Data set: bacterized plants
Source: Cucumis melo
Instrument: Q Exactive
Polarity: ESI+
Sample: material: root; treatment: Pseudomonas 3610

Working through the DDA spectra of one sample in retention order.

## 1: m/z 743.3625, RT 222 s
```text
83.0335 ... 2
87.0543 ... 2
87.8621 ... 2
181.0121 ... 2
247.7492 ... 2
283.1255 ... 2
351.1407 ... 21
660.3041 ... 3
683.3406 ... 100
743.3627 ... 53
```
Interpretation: Likely formula C38H56O13 ([M+Na]+, ion C38H56NaO13+). Likely class: Steroids and steroid derivatives.
Ranked candidates for C38H56O13 [M+Na]+: Cucurbitacin B 2-O-beta-D-glucoside, CC(=O)OC(C)(C)C=CC(=O)C(C)(O)C1C(O)CC2(C)C3CC=C4C(CC(OC5OC(CO)C(O)C(O)C5O)C(=O)C4(C)C)C3(C)C(=O)CC12C 0.17 | CC(=O)OC(C)(C)C=CC(=O)C(C)(O)C1C(OC2OC(CO)C(O)C(O)C2O)CC2(C)C3CC=C4C(CC(O)C(=O)C4(C)C)C3(C)C(=O)CC12C 0.04 | other 0.79
Fragment ions: 743.3627 = C38H56NaO13+ precursor | 683.3406 = C36H52NaO11+ loss of C2H4O2 | 351.1407 = C16H24NaO7+

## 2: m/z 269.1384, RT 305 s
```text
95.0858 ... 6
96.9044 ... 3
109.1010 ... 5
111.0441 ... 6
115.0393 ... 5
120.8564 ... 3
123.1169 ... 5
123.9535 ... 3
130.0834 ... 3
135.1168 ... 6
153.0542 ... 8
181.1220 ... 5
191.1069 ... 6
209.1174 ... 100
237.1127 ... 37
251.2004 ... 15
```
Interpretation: Likely formula C14H20O5 ([M+H]+, ion C14H21O5+).
Ranked candidates for C14H20O5 [M+H]+: methyl 5-(4,4-dimethyl-2,6-dioxocyclohexyl)-5-oxopentanoate, COC(=O)CCCC(=O)C1C(=O)CC(C)(C)CC1=O 0.17 | COC(=O)CC1CCOC(=O)C12CC(C)(C)CC2=O 0.12 | COC(=O)CCC(O)=C1C(=O)CC(C)(C)C(C)C1=O (in silico) 0.04 | other 0.67
Fragment ions: 237.1127 = C13H17O4+ loss of CH4O | 209.1174 = C12H17O3+ loss of C2H4O2 | 191.1069 = C12H15O2+ loss of C2H6O3 | 181.1220 = C11H17O2+ loss of C3H4O3 | 153.0542 = C8H9O3+ loss of C6H12O2 | 135.1168 = C10H15+ loss of C4H6O5 | 123.1169 = C9H15+ loss of C5H6O5 | 115.0393 = C5H7O3+ loss of C9H14O2 | 111.0441 = C6H7O2+ loss of C8H14O3 | 109.1010 = C8H13+ loss of C6H8O5 | 95.0858 = C7H11+ loss of C7H10O5

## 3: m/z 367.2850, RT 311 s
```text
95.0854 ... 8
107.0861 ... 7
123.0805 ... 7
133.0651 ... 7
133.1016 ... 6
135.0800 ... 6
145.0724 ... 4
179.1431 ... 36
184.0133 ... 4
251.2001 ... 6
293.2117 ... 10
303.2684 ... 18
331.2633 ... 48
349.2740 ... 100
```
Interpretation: Likely formula C22H38O4 ([M+H]+, ion C22H39O4+).
Fragment ions: 349.2740 = C22H37O3+ loss of H2O | 331.2633 = C22H35O2+ loss of 2 H2O | 303.2684 = C21H35O+ loss of CH2O2 + H2O | 293.2117 = C18H29O3+ loss of C4H10O | 251.2001 = C16H27O2+ loss of C6H12O2 | 179.1431 = C12H19O+ loss of C10H20O3 | 135.0800 = C9H11O+ | 133.1016 = C10H13+ | 133.0651 = C9H9O+ | 123.0805 = C8H11O+ | 107.0861 = C8H11+ | 95.0854 = C7H11+

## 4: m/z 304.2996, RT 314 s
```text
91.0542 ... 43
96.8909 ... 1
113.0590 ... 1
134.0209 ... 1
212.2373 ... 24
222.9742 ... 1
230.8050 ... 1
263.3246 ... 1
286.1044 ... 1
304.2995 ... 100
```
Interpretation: [M]+ of C21H38N: Benzododecinium, CCCCCCCCCCCC[N+](C)(C)Cc1ccccc1, or an isomer much like it. Likely class: Benzene and substituted derivatives.
Ranked candidates for C21H38N [M]+: Benzododecinium, CCCCCCCCCCCC[N+](C)(C)Cc1ccccc1 0.97 | other 0.03
Fragment ions: 304.2995 = C21H38N+ precursor | 212.2373 = C14H30N+ loss of C7H8 | 91.0542 = C7H7+

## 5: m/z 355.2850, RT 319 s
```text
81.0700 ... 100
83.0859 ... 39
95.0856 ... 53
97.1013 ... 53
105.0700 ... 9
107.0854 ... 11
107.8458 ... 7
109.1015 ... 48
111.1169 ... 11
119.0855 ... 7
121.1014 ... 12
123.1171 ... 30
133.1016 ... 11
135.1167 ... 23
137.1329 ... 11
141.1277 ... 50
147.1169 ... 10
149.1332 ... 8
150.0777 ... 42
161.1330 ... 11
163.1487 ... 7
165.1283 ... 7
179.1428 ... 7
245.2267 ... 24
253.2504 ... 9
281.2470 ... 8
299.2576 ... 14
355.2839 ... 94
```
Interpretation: Ion formula C21H39O4+; adduct and structure open.
Fragment ions: 355.2839 = C21H39O4+ precursor | 299.2576 = C18H35O3+ loss of C3H4O | 281.2470 = C18H33O2+ loss of C3H6O2 | 245.2267 = C18H29+ loss of C3H10O4 | 179.1428 = C12H19O+ loss of C9H20O3 | 165.1283 = C11H17O+ loss of C10H22O3 | 163.1487 = C12H19+ loss of C9H20O4 | 161.1330 = C12H17+ loss of C9H22O4 | 149.1332 = C11H17+ | 147.1169 = C11H15+ | 141.1277 = C9H17O+ | 137.1329 = C10H17+ | 135.1167 = C10H15+ | 133.1016 = C10H13+ | 123.1171 = C9H15+ | 121.1014 = C9H13+ | 119.0855 = C9H11+ | 111.1169 = C8H15+ | 109.1015 = C8H13+ | 107.0854 = C8H11+ | 105.0700 = C8H9+ | 97.1013 = C7H13+ | 95.0856 = C7H11+ | 83.0859 = C6H11+ | 81.0700 = C6H9+

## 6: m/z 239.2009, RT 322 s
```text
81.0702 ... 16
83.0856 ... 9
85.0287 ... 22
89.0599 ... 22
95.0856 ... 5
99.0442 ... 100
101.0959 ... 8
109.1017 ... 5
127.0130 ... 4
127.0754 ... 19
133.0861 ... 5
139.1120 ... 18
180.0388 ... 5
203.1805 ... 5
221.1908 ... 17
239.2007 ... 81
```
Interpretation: Ion formula C15H27O2+; adduct and structure open.
Fragment ions: 239.2007 = C15H27O2+ precursor | 221.1908 = C15H25O+ loss of H2O | 203.1805 = C15H23+ loss of 2 H2O | 139.1120 = C9H15O+ loss of C6H12O | 127.0754 = C7H11O2+ loss of C8H16 | 109.1017 = C8H13+ loss of C7H14O2 | 101.0959 = C6H13O+ loss of C9H14O | 99.0442 = C5H7O2+ loss of C10H20 | 95.0856 = C7H11+ loss of C8H16O2 | 85.0287 = C4H5O2+ loss of C11H22 | 83.0856 = C6H11+ loss of C9H16O2 | 81.0702 = C6H9+ loss of C9H18O2

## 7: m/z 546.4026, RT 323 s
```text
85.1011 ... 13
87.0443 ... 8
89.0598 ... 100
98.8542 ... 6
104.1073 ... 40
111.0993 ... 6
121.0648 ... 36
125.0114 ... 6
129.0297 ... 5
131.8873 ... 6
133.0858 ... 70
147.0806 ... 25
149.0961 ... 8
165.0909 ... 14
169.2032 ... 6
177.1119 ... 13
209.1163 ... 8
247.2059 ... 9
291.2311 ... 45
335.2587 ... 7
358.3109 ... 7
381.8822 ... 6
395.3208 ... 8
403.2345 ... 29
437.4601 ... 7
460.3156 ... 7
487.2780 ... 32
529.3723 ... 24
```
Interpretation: Ion formula C29H56NO8+; adduct and structure open. Likely class: Phenol ethers.
Fragment ions: 529.3723 = C29H53O8+ loss of NH3 | 403.2345 = C20H35O8+ loss of C9H21N | 291.2311 = C19H31O2+ | 247.2059 = C17H27O+ | 165.0909 = C10H13O2+ | 149.0961 = C10H13O+ | 147.0806 = C10H11O+ | 121.0648 = C8H9O+ | 87.0443 = C4H7O2+ | 85.1011 = C6H13+

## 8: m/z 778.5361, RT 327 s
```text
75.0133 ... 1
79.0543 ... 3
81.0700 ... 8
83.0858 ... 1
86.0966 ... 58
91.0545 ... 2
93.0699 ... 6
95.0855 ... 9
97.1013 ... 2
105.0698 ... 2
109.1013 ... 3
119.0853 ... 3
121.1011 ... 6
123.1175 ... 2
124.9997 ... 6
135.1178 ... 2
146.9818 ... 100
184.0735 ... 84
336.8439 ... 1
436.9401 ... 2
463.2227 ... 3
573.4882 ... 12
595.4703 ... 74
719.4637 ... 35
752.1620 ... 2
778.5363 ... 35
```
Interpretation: Likely formula C42H78NO8P ([M+Na]+, ion C42H78NNaO8P+). Likely class: Glycerophospholipids.
Fragment ions: 778.5363 = C42H78NNaO8P+ precursor | 719.4637 = C39H69NaO8P+ loss of C3H9N | 146.9818 = C2H5NaO4P+ | 121.1011 = C9H13+ | 95.0855 = C7H11+ | 93.0699 = C7H9+ | 86.0966 = C5H12N+ | 81.0700 = C6H9+

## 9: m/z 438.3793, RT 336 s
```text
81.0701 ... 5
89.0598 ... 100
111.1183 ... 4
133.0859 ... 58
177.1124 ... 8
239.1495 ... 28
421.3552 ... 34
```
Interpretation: Likely formula C23H48O6 ([M+NH4]+, ion C23H52NO6+). Likely class: Organooxygen compounds.
Ranked candidates for C23H48O6 [M+NH4]+: 2-[2-[2-[2-(2-tridecoxyethoxy)ethoxy]ethoxy]ethoxy]ethanol, CCCCCCCCCCCCCOCCOCCOCCOCCOCCO 0.30 | other 0.70
Fragment ions: 239.1495 = C10H23O6+ loss of C13H29N | 81.0701 = C6H9+

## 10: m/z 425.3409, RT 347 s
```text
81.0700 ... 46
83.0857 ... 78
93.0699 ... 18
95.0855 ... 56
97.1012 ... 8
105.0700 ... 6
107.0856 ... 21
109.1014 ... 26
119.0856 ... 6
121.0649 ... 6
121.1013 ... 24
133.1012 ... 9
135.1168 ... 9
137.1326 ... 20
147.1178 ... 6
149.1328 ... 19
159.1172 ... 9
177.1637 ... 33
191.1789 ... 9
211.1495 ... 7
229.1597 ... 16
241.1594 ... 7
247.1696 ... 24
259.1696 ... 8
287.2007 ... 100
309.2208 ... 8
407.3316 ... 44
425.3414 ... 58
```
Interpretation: Likely formula C29H44O2 ([M+H]+, ion C29H45O2+). Likely class: Steroids and steroid derivatives.
Ranked candidates for C29H44O2 [M+H]+: C=C(C)C(C=CC(C)C1CCC2C3C(=O)C=C4CC(O)CCC4(C)C3CCC12C)CC 0.32 | C=C(C)C(C=CC(C)C1CCC2C3CC(=O)C4CC(=O)CCC4(C)C3CCC12C)CC 0.10 | other 0.58
Fragment ions: 425.3414 = C29H45O2+ precursor | 407.3316 = C29H43O+ loss of H2O | 309.2208 = C22H29O+ loss of C7H16O | 287.2007 = C19H27O2+ loss of C10H18 | 259.1696 = C17H23O2+ loss of C12H22 | 247.1696 = C16H23O2+ loss of C13H22 | 241.1594 = C17H21O+ loss of C12H24O | 229.1597 = C16H21O+ loss of C13H24O | 191.1789 = C14H23+ | 177.1637 = C13H21+ | 159.1172 = C12H15+ | 149.1328 = C11H17+ | 147.1178 = C11H15+ | 137.1326 = C10H17+ | 135.1168 = C10H15+ | 133.1012 = C10H13+ | 121.1013 = C9H13+ | 121.0649 = C8H9O+ | 119.0856 = C9H11+ | 109.1014 = C8H13+ | 107.0856 = C8H11+ | 105.0700 = C8H9+ | 97.1012 = C7H13+ | 95.0855 = C7H11+ | 93.0699 = C7H9+ | 83.0857 = C6H11+ | 81.0700 = C6H9+

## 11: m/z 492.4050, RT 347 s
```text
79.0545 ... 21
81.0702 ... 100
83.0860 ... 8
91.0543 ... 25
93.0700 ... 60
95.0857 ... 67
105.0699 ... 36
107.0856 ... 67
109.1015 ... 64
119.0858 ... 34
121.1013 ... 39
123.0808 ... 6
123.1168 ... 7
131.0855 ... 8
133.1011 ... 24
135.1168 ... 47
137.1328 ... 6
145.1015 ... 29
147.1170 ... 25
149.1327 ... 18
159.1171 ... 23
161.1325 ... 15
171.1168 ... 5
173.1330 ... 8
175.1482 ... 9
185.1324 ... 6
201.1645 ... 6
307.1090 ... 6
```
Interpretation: Ion formula C30H54NO4+; adduct and structure open. Likely class: Prenol lipids.
Fragment ions: 201.1645 = C15H21+ | 185.1324 = C14H17+ | 175.1482 = C13H19+ | 173.1330 = C13H17+ | 171.1168 = C13H15+ | 161.1325 = C12H17+ | 159.1171 = C12H15+ | 149.1327 = C11H17+ | 147.1170 = C11H15+ | 145.1015 = C11H13+ | 137.1328 = C10H17+ | 135.1168 = C10H15+ | 133.1011 = C10H13+ | 131.0855 = C10H11+ | 123.1168 = C9H15+ | 123.0808 = C8H11O+ | 121.1013 = C9H13+ | 119.0858 = C9H11+ | 109.1015 = C8H13+ | 107.0856 = C8H11+ | 105.0699 = C8H9+ | 95.0857 = C7H11+ | 93.0700 = C7H9+ | 91.0543 = C7H7+ | 83.0860 = C6H11+ | 81.0702 = C6H9+ | 79.0545 = C6H7+
